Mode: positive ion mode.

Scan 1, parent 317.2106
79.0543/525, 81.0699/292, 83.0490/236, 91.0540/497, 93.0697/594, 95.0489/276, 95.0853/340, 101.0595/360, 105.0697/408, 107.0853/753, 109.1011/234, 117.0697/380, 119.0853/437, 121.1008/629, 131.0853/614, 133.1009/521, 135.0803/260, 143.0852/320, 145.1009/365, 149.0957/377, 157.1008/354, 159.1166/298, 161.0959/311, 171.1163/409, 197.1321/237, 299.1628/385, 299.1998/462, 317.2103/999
Formula C20H28O3, ion [M+H]+. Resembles 9-hydroxy-1,4a-dimethyl-7-propan-2-yl-2,3,4,9,10,10a-hexahydrophenanthrene-1-carboxylic acid (CC(C)c1ccc2c(c1)C(O)CC1C(C)(C(=O)O)CCCC21C) but not peak for peak; possibly an isomer. The isomer 7-ethenyl-1,4a,7-trimethyl-6-oxo-2,3,4,8,8a,9,10,10a-octahydrophenanthrene-1-carboxylic acid (C=CC1(C)CC2CCC3C(C)(C(=O)O)CCCC3(C)C2=CC1=O) fits about as well. Observed at 9.4 min.
Annotated peaks: 79.0543 C6H7+; 81.0699 C6H9+; 91.0540 C7H7+; 93.0697 C7H9+; 95.0489 C6H7O+; 95.0853 C7H11+; 105.0697 C8H9+; 107.0853 C8H11+; 109.1011 C8H13+; 117.0697 C9H9+; 119.0853 C9H11+; 131.0853 C10H11+; 135.0803 C9H11O+; 143.0852 C11H11+; 149.0957 C10H13O+; 157.1008 C12H13+; 159.1166 C12H15+; 161.0959 C11H13O+; 171.1163 C13H15+; 197.1321 C15H17+; 317.2103 C20H29O3+ precursor

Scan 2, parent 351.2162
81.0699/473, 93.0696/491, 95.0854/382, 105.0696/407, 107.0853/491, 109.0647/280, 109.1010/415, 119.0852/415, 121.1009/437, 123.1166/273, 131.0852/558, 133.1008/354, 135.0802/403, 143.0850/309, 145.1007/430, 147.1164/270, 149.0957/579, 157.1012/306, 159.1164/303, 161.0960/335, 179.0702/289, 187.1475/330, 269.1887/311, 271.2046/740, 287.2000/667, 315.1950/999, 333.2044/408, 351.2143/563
Ion C20H31O5+; neutral C20H30O5, RDBE 6; structure open. Observed at 9.5 min.
Annotated peaks: 81.0699 C6H9+; 93.0696 C7H9+; 95.0854 C7H11+; 105.0696 C8H9+; 107.0853 C8H11+; 109.0647 C7H9O+; 109.1010 C8H13+; 119.0852 C9H11+; 123.1166 C9H15+; 131.0852 C10H11+; 135.0802 C9H11O+; 143.0850 C11H11+; 147.1164 C11H15+; 149.0957 C10H13O+; 157.1012 C12H13+; 159.1164 C12H15+; 161.0960 C11H13O+; 179.0702 C10H11O3+; 187.1475 C14H19+; 269.1887 C19H25O+; 271.2046 C19H27O+; 287.2000 C19H27O2+; 315.1950 C20H27O3+; 333.2044 C20H29O4+; 351.2143 C20H31O5+ precursor

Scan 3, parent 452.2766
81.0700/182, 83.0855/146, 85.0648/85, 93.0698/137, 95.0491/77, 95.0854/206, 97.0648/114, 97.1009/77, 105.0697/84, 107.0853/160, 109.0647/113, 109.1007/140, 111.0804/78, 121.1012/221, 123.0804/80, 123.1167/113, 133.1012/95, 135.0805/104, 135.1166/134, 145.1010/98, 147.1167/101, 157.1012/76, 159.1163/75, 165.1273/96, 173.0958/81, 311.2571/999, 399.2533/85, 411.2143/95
Lipid: LPE 16:1 (C21H42NO7P, [M+H]+). Observed at 9.7 min.
Annotated peaks: 81.0700 C6H9+; 83.0855 C6H11+; 85.0648 C5H9O+; 93.0698 C7H9+; 95.0491 C6H7O+; 95.0854 C7H11+; 97.0648 C6H9O+; 97.1009 C7H13+; 105.0697 C8H9+; 107.0853 C8H11+; 109.0647 C7H9O+; 109.1007 C8H13+; 111.0804 C7H11O+; 123.0804 C8H11O+; 123.1167 C9H15+; 135.0805 C9H11O+; 135.1166 C10H15+; 147.1167 C11H15+; 157.1012 C12H13+; 159.1163 C12H15+; 165.1273 C11H17O+; 173.0958 C12H13O+; 311.2571 C19H35O3+

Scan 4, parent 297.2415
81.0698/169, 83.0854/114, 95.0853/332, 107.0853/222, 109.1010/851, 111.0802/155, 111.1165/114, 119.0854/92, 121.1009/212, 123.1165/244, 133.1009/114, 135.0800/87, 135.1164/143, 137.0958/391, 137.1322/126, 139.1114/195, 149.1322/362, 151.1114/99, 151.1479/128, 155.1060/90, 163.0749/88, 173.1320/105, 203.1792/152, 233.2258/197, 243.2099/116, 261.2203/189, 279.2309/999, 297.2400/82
C18H32O3, [M+H]+: FA 18:2;O or an isomer (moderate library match). Observed at 10.2 min.
Annotated peaks: 81.0698 C6H9+; 83.0854 C6H11+; 95.0853 C7H11+; 107.0853 C8H11+; 109.1010 C8H13+; 111.1165 C8H15+; 123.1165 C9H15+; 135.1164 C10H15+; 137.1322 C10H17+; 139.1114 C9H15O+; 149.1322 C11H17+; 151.1479 C11H19+; 233.2258 C17H29+; 243.2099 C18H27+; 261.2203 C18H29O+; 279.2309 C18H31O2+; 297.2400 C18H33O3+ precursor

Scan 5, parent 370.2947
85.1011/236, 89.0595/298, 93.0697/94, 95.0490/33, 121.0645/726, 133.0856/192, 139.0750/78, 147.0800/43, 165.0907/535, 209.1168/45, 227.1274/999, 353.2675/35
[M+NH4]+ of C21H36O4. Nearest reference: MG 18:3; the fit is partial. Observed at 10.7 min.
Annotated peaks: 85.1011 C6H13+; 93.0697 C7H9+; 95.0490 C6H7O+; 121.0645 C8H9O+; 139.0750 C8H11O2+; 147.0800 C10H11O+; 165.0907 C10H13O2+; 227.1274 C12H19O4+

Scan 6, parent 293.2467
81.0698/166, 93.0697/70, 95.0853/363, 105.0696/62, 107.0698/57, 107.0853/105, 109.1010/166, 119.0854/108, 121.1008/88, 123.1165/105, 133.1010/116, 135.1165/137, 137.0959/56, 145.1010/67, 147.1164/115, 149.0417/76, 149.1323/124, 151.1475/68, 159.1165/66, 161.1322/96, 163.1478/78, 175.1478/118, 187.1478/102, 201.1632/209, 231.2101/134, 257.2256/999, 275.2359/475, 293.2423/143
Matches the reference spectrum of Androstane-3,17-diol. Formula C19H32O2, ion [M+H]+, structure CC12CCC3C(CCC4CC(O)CCC43C)C1CCC2O. Observed at 10.8 min.
Annotated peaks: 81.0698 C6H9+; 93.0697 C7H9+; 95.0853 C7H11+; 105.0696 C8H9+; 107.0853 C8H11+; 109.1010 C8H13+; 119.0854 C9H11+; 123.1165 C9H15+; 135.1165 C10H15+; 137.0959 C9H13O+; 147.1164 C11H15+; 149.1323 C11H17+; 151.1475 C11H19+; 159.1165 C12H15+; 161.1322 C12H17+; 175.1478 C13H19+; 231.2101 C17H27+; 257.2256 C19H29+; 275.2359 C19H31O+

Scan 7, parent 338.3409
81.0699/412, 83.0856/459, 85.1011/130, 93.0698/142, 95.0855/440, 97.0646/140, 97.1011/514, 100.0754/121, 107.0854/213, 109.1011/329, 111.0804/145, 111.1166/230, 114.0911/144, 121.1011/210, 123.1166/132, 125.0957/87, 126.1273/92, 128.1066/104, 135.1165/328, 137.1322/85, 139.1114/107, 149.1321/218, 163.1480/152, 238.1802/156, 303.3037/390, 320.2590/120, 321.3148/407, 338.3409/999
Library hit: NCCCCCCCCCCCCCCCC(=O)C1CCCCC1; C22H43NO; [M+H]+. Alternative with the same formula: FA 22:1 amide. Observed at 11.1 min.
Annotated peaks: 81.0699 C6H9+; 83.0856 C6H11+; 85.1011 C6H13+; 93.0698 C7H9+; 95.0855 C7H11+; 97.0646 C6H9O+; 97.1011 C7H13+; 100.0754 C5H10NO+; 107.0854 C8H11+; 109.1011 C8H13+; 111.0804 C7H11O+; 111.1166 C8H15+; 114.0911 C6H12NO+; 123.1166 C9H15+; 125.0957 C8H13O+; 128.1066 C7H14NO+; 135.1165 C10H15+; 149.1321 C11H17+; 163.1480 C12H19+; 303.3037 C22H39+; 321.3148 C22H41O+; 338.3409 C22H44NO+ precursor

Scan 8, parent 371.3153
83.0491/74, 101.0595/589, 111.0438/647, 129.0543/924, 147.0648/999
Neutral formula C22H42O4 ([M+H]+); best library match Di(2-ethylhexyl) adipate, SMILES CCCCC(CC)COC(=O)CCCCC(=O)OCC(CC)CCCC. Observed at 11.8 min.
Annotated peaks: 83.0491 C5H7O+; 101.0595 C5H9O2+; 111.0438 C6H7O2+; 129.0543 C6H9O3+; 147.0648 C6H11O4+
